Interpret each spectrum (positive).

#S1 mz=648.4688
strong (>30%): 89.0598 133.0860 305.2472 [C20H33O2+]
medium (5-30%): 85.1013 [C6H13+] 87.0443 [C4H7O2+] 121.0648 [C8H9O+] 131.0699 [C6H11O3+] 147.0801 [C10H11O+] 163.1113 [C11H15O+] 165.0914 [C10H13O2+] 175.0961 [C8H15O4+] 177.1124 261.2215 [C18H29O+] 349.2740 [C22H37O3+] 491.2827 631.4431 [C34H63O10+] 648.4768
weak (<5%): 77.9118 91.0540 [C7H7+] 119.0854 [C9H11+] 126.9858 135.0804 [C9H11O+] 149.0961 [C10H13O+] 167.1065 191.1060 [C12H15O2+] 193.1218 [C12H17O2+] 209.1167 [C12H17O3+] 221.1372 235.1316 287.2358 [C20H31O+] 450.6925
Interpretation: Level 3: related to the [M+NH4]+ ion of Nonoxynol-9, CCCCCCCCCc1ccc(OCCOCCOCCOCCOCCOCCOCCOCCOCCO)cc1, with +CH2 (+14.0157 Da). Formula C34H62O10, [M+NH4]+. Likely change: one more CH2 (methylated form or homolog). RT 5.7 min.

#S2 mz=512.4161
strong (>30%): 89.0598 [C4H9O2+] 133.0859 [C6H13O3+] 327.2014 [C14H31O8+]
medium (5-30%): 177.1121 [C8H17O4+]
weak (<5%): 87.0441 221.1378 239.1486 283.1746
Interpretation: Ion C26H58NO8+, likely [M+NH4]+ of C26H54O8; structure open. Class: Organooxygen compounds. Confidence 0.96. RT 5.6 min.
Possible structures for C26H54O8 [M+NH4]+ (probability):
  Dodecylheptaglycol, CCCCCCCCCCCCOCCOCCOCCOCCOCCOCCOCCO, p=30%
  CCCCCCCCCCC(C)OCCOCCOCCOCCOCCOCCOCCO (in silico), p=5%
  not listed, p=65%

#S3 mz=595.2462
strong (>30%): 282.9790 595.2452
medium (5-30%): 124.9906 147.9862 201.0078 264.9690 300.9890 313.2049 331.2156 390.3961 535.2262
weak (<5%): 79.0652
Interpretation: Not annotated. RT 4.8 min.

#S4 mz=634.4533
strong (>30%): 89.0598 [C4H9O2+] 133.0859 [C6H13O3+] 291.2316 [C19H31O2+]
medium (5-30%): 85.1015 [C6H13+] 87.0443 [C4H7O2+] 121.0648 [C8H9O+] 135.0802 [C9H11O+] 147.0806 [C10H11O+] 149.0962 [C10H13O+] 163.1113 [C11H15O+] 165.0908 [C10H13O2+] 177.1119 [C8H17O4+] 209.1176 [C12H17O3+] 247.2061 [C17H27O+] 335.2581 [C21H35O3+] 617.4269 [C33H61O10+]
weak (<5%): 131.0705 [C6H11O3+] 137.1827 191.1061 [C12H15O2+] 365.2165 596.5771
Interpretation: Formula C33H60O10, ion [M+NH4]+. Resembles Nonoxynol-9 (O(CCOCCOCCOCCOCCOCCO)CCOCCOCCOc1ccc(CCCCCCCCC)cc1) but not peak for peak; possibly an isomer. RT 5.7 min.

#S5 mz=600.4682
strong (>30%): 89.0598 [C4H9O2+] 133.0859 [C6H13O3+]
medium (5-30%): 85.1012 [C6H13+] 87.0442 [C4H7O2+] 117.0911 [C6H13O2+] 177.1121 [C8H17O4+] 257.2482 [C16H33O2+] 583.4423 [C30H63O10+] 600.4680 [precursor]
weak (<5%): 97.1009 [C7H13+] 99.1170 111.1171 113.1322 131.0703 150.1449 169.1951 213.2210 221.1391 283.1758 297.1832 301.2727 447.7226
Interpretation: Ion C30H66NO10+, likely [M+NH4]+ of C30H62O10; structure open. Class: Organooxygen compounds. Confidence 0.97. RT 5.7 min.
Possible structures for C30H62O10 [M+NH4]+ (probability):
  CCCCCCCCCCOCC(C)OCC(C)OCCOCCOCCOCCOCCOCCOCCO, p=51%
  Polidocanol, CCCCCCCCCCCCOCCOCCOCCOCCOCCOCCOCCOCCOCCO, p=3%
  not listed, p=46%

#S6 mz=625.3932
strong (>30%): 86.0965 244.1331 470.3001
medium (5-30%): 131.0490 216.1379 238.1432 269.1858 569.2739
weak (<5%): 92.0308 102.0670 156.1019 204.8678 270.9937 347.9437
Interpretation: Not annotated. RT 5.5 min.

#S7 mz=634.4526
strong (>30%): 89.0598 [C4H9O2+ from *CCOCCO] 133.0859 [C6H13O3+ from *CCOCCOCCO] 291.2318 [C19H31O2+ from *CCOCCOc1ccc(CCCCCCCCC)cc1]
medium (5-30%): 85.1013 [C6H13+ from *CCCCCC] 87.0441 [C4H7O2+] 121.0648 [C8H9O+] 131.0701 [C6H11O3+] 135.0804 [C9H11O+] 147.0804 [C10H11O+] 149.0960 [C10H13O+] 163.1118 [C11H15O+] 165.0910 [C10H13O2+] 177.1122 [C8H17O4+ from *CCOCCOCCOCCO] 191.1068 [C12H15O2+] 209.1172 [C12H17O3+] 247.2057 [C17H27O+ from *CCOc1ccc(CCCCCCCCC)cc1] 335.2574 [C21H35O3+ from *CCOCCOCCOc1ccc(CCCCCCCCC)cc1] 491.2848 [C24H43O10+ from *c1ccc(OCCOCCOCCOCCOCCOCCOCCOCCOCCO)cc1] 617.4263 [C33H61O10+] 634.4534 [precursor]
weak (<5%): 91.0541 [C7H7+ benzyl/tropylium] 93.0698 [C7H9+] 119.0495 [C8H7O+] 167.1071 175.0965 [C8H15O4+] 193.1223 [C12H17O2+] 211.1334 [C12H19O3+] 221.1380 [C10H21O5+ from *CCOCCOCCOCCOCCO] 235.1335 255.1593 273.2222 [C19H29O+] 283.1757
Interpretation: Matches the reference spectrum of Nonoxynol-9. Formula C33H60O10, ion [M+NH4]+, structure O(CCOCCO)CCOCCOCCOCCOCCOCCOCCOc1ccc(CCCCCCCCC)cc1. RT 5.6 min.

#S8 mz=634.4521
strong (>30%): 89.0598 [C4H9O2+ from *CCOCCO] 133.0859 [C6H13O3+ from *CCOCCOCCO] 291.2318 [C19H31O2+ from *CCOCCOc1ccc(CCCCCCCCC)cc1]
medium (5-30%): 85.1013 [C6H13+ from *CCCCCC] 87.0441 [C4H7O2+] 121.0647 [C8H9O+] 131.0703 [C6H11O3+] 147.0804 [C10H11O+] 149.0961 [C10H13O+] 165.0910 [C10H13O2+] 177.1122 [C8H17O4+ from *CCOCCOCCOCCO] 209.1171 [C12H17O3+] 247.2056 [C17H27O+ from *CCOc1ccc(CCCCCCCCC)cc1] 335.2582 [C21H35O3+ from *CCOCCOCCOc1ccc(CCCCCCCCC)cc1] 491.2851 [C24H43O10+ from *c1ccc(OCCOCCOCCOCCOCCOCCOCCOCCOCCO)cc1] 617.4257 [C33H61O10+] 634.4526 [precursor]
weak (<5%): 93.0699 [C7H9+] 135.0803 [C9H11O+] 163.1115 [C11H15O+] 167.1063 175.0966 [C8H15O4+] 191.1068 [C12H15O2+] 193.1224 [C12H17O2+] 211.1328 [C12H19O3+] 221.1381 [C10H21O5+ from *CCOCCOCCOCCOCCO] 235.1332 255.1595 273.2212 [C19H29O+] 289.2516 317.2468
Interpretation: Neutral formula C33H60O10 ([M+NH4]+); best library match Nonoxynol-9, SMILES CCCCCCCCCc1ccc(OCCOCCOCCOCCOCCOCCOCCOCCOCCO)cc1. A positional isomer or stereoisomer could give the same spectrum. Belongs to Phenol ethers. RT 5.4 min.

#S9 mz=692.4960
strong (>30%): 89.0598 [C4H9O2+] 133.0859 [C6H13O3+]
medium (5-30%): 85.1013 [C6H13+] 87.0441 [C4H7O2+] 121.0648 [C8H9O+] 131.0704 [C6H11O3+] 147.0804 [C10H11O+] 149.0963 [C10H13O+] 165.0911 [C10H13O2+] 177.1122 [C8H17O4+] 261.2211 305.2481 [C20H33O2+] 675.4694 [C36H67O11+] 692.4954 [precursor]
weak (<5%): 93.0699 [C7H9+] 99.1166 135.0805 [C9H11O+] 175.0965 [C8H15O4+] 191.1055 255.1592 287.2390 349.2750 [C22H37O3+] 503.6112 535.3127 637.2756
Interpretation: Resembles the [M+NH4]+ spectrum of Nonoxynol-9 (CCCCCCCCCc1ccc(OCCOCCOCCOCCOCCOCCOCCOCCOCCO)cc1, m/z 634.4525); the precursor differs by +C3H6O. Likely C36H66O11, observed as [M+NH4]+. The formula is firmer than the structure. RT 5.8 min.

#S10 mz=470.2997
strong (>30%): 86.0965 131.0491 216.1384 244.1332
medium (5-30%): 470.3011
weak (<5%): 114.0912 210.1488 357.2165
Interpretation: Not annotated. RT 5.4 min.

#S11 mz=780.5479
strong (>30%): 89.0598 [C4H9O2+] 133.0858 [C6H13O3+]
medium (5-30%): 85.1014 [C6H13+] 87.0443 [C4H7O2+] 104.9662 121.0647 [C8H9O+] 131.0702 [C6H11O3+] 147.0807 [C10H11O+] 175.0969 [C8H15O4+] 177.1122 [C8H17O4+] 217.9120 261.2208 [C18H29O+] 305.2474 [C20H33O2+] 364.2147 763.5062
Interpretation: Ion C40H78NO13+, likely [M+NH4]+ of C40H74O13; structure open. Confidence 0.90. RT 5.8 min.
Possible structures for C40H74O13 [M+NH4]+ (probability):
  CCCCCCCCCCc1ccc(OCCOCCOCCOCCOCCOCCOCCOCCOCCOCCOCCOCCO)cc1 (in silico), p=13%
  not listed, p=87%

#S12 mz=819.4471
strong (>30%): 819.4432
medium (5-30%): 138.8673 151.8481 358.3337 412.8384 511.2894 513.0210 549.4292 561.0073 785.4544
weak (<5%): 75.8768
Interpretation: No annotation. RT 5.3 min.

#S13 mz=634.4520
strong (>30%): 89.0597 [C4H9O2+ from *CCOCCO] 133.0859 [C6H13O3+ from *CCOCCOCCO] 247.2057 [C17H27O+ from *CCOc1ccc(CCCCCCCCC)cc1] 291.2315 [C19H31O2+ from *CCOCCOc1ccc(CCCCCCCCC)cc1]
medium (5-30%): 87.0441 [C4H7O2+] 121.0647 [C8H9O+] 131.0703 [C6H11O3+] 147.0804 [C10H11O+] 165.0909 [C10H13O2+] 177.1121 [C8H17O4+ from *CCOCCOCCOCCO] 209.1171 [C12H17O3+] 335.2568 [C21H35O3+ from *CCOCCOCCOc1ccc(CCCCCCCCC)cc1] 491.2846 [C24H43O10+ from *c1ccc(OCCOCCOCCOCCOCCOCCOCCOCCOCCO)cc1] 617.4258 [C33H61O10+] 634.4533 [precursor]
weak (<5%): 85.1014 [C6H13+ from *CCCCCC] 107.0702 [C4H11O3+ from *OCCOCCO] 135.0809 [C9H11O+] 149.0962 [C10H13O+] 163.1118 [C11H15O+] 167.1065 175.0960 [C8H15O4+] 191.1057 193.1224 [C12H17O2+] 211.1335 [C12H19O3+] 221.1385 [C10H21O5+ from *CCOCCOCCOCCOCCO] 255.1592 273.2212 [C19H29O+] 283.1755
Interpretation: C33H60O10, seen as [M+NH4]+. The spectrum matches Nonoxynol-9, CCCCCCCCCc1ccc(OCCOCCOCCOCCOCCOCCOCCOCCOCCO)cc1 (MSI level 2). Compound class: Benzenoids > Phenol ethers. RT 5.3 min.

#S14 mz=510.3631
strong (>30%): 95.0856 [C7H11+] 239.2370 [C16H31O+] 401.2895 [C22H41O6+]
medium (5-30%): 81.0701 [C6H9+] 83.0856 [C6H11+] 85.0287 [C4H5O2+] 85.1015 [C6H13+] 91.0543 [C7H7+] 97.0284 [C5H5O2+] 97.1013 [C7H13+] 99.0440 [C5H7O2+] 104.1070 109.1013 [C8H13+] 111.1167 [C8H15+] 123.1169 [C9H15+] 127.0387 [C6H7O3+] 137.1325 [C10H17+] 145.0495 [C6H9O4+] 177.0882 184.0730 207.0982 221.2270 [C16H29+] 282.1323 383.2787 [C22H39O5+]
weak (<5%): 90.9768 109.0287 [C6H5O2+] 123.0257 174.0762 210.1866 257.2484 [C16H33O2+] 283.1411 358.3664
Interpretation: Ion C25H52NO9+, likely [M+NH4]+ of C25H48O9; structure open. Confidence 0.92. RT 5.1 min.
Possible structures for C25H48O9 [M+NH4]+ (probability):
  CCCCCCCCCCCCCCCC(=O)OCC1OC(OCC(O)CO)C(O)C(O)C1O, p=14%
  CCCCCCCCCCCCCCCC(=O)OCC1OC(OC(CO)CO)C(O)C(O)C1O (in silico), p=3%
  not listed, p=83%

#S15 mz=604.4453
strong (>30%): 89.0598 121.0647 [C8H9O+] 133.0859 261.2213 [C18H29O+] 305.2477 [C20H33O2+]
medium (5-30%): 85.1013 [C6H13+] 87.0442 [C4H7O2+] 131.0702 [C6H11O3+] 147.0806 [C10H11O+] 165.0912 [C10H13O2+] 177.1121 177.1273 207.1013 209.1171 [C12H17O3+] 221.1380 263.1651 349.2737 447.2585 587.4185 604.4417 [precursor]
weak (<5%): 93.0701 [C7H9+] 103.0392 107.0696 [C4H11O3+] 119.0491 [C8H7O+] 148.0268 149.0965 [C10H13O+] 163.0747 163.1126 [C11H15O+] 167.1076 175.0967 [C8H15O4+] 191.1066 [C12H15O2+] 287.2371 460.3591
Interpretation: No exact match. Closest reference: Nonoxynol-9, CCCCCCCCCc1ccc(OCCOCCOCCOCCOCCOCCOCCOCCOCCO)cc1 ([M+NH4]+ 634.4525), shifted by -30.0106 (-CH2O). So [M+NH4]+ of C32H58O9. The link is tentative. RT 5.7 min.

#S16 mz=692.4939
strong (>30%): 89.0598 [C4H9O2+] 133.0860 [C6H13O3+] 305.2462 [C20H33O2+]
medium (5-30%): 85.1015 [C6H13+] 87.0441 [C4H7O2+] 121.0647 [C8H9O+] 131.0705 [C6H11O3+] 147.0804 [C10H11O+] 165.0910 [C10H13O2+] 177.1125 [C8H17O4+] 221.1377 [C10H21O5+] 261.2215 349.2744 [C22H37O3+] 675.4654 [C36H67O11+] 692.4946 [precursor]
weak (<5%): 93.0697 [C7H9+] 149.0958 [C10H13O+] 167.1058 175.0971 [C8H15O4+] 178.8892 191.1085 209.1180 [C12H17O3+] 287.2372
Interpretation: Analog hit: Nonoxynol-9 | CCCCCCCCCc1ccc(OCCOCCOCCOCCOCCOCCOCCOCCOCCO)cc1 | [M+NH4]+ | delta +58.0419 | +C3H6O. So [M+NH4]+ of C36H66O11. The scaffold is a hypothesis. RT 5.6 min.

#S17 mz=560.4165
strong (>30%): 85.1013 [C6H13+] 89.0598 121.0648 [C8H9O+] 133.0860 261.2212 [C18H29O+] 305.2476 [C20H33O2+]
medium (5-30%): 87.0441 [C4H7O2+] 90.9765 93.0697 [C7H9+] 147.0805 [C10H11O+] 165.0912 [C10H13O2+] 177.1120 209.1171 [C12H17O3+] 220.9352 349.2747 403.2333 [C20H35O8+] 543.3891 [C30H55O8+]
weak (<5%): 131.0704 135.0804 149.0966 153.9924 163.1117 177.1256 193.1237 205.2524 221.1375 264.7031 284.7057 288.9226 560.4191 [precursor]
Interpretation: Ion C30H58NO8+, likely [M+NH4]+ of C30H54O8; structure open. Confidence 0.99. RT 5.7 min.

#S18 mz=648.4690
strong (>30%): 89.0598 133.0860 305.2477 [C20H33O2+]
medium (5-30%): 85.1013 [C6H13+] 87.0441 [C4H7O2+] 121.0649 [C8H9O+] 131.0704 [C6H11O3+] 147.0804 [C10H11O+] 149.0959 [C10H13O+] 165.0913 [C10H13O2+] 177.1123 209.1171 [C12H17O3+] 261.2217 [C18H29O+] 349.2727 [C22H37O3+] 631.4426 [C34H63O10+] 648.4689 [precursor]
weak (<5%): 93.0698 [C7H9+] 99.1168 [C7H15+] 119.0494 [C8H7O+] 119.0852 [C9H11+] 135.0799 [C9H11O+] 163.1118 [C11H15O+] 163.9991 175.0963 [C8H15O4+] 193.1225 [C12H17O2+] 211.1333 [C12H19O3+] 221.1385 287.2370 [C20H31O+] 359.2065 379.7254 491.2810
Interpretation: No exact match. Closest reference: Nonoxynol-9, CCCCCCCCCc1ccc(OCCOCCOCCOCCOCCOCCOCCOCCOCCO)cc1 ([M+NH4]+ 634.4525), shifted by +14.0157 (+CH2). Formula C34H62O10, [M+NH4]+. Most simply one more CH2 (methylated form or homolog), position undetermined. RT 5.9 min.

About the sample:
Organism: Tunicata
Mass spectrometer: Q Exactive
Study design: Didemnid tunicates were collected around Algoa Bay, extracted for untargeted LC-MS/MS. The data were used for feature-based molecular networking and GNPS ion identity networking to explore natural products across tunicate species and sites.
Preparation in this study: Frozen tunicate tissue extracted with dichloromethane-methanol (2:1); reverse phase C18 LC, ESI positive, Q Exactive.
Sample metadata: extract: dichloromethane-methanol (2:1); method: C18 reverse phase, ESI positive, Q Exactive; material: tunicate tissue
Study: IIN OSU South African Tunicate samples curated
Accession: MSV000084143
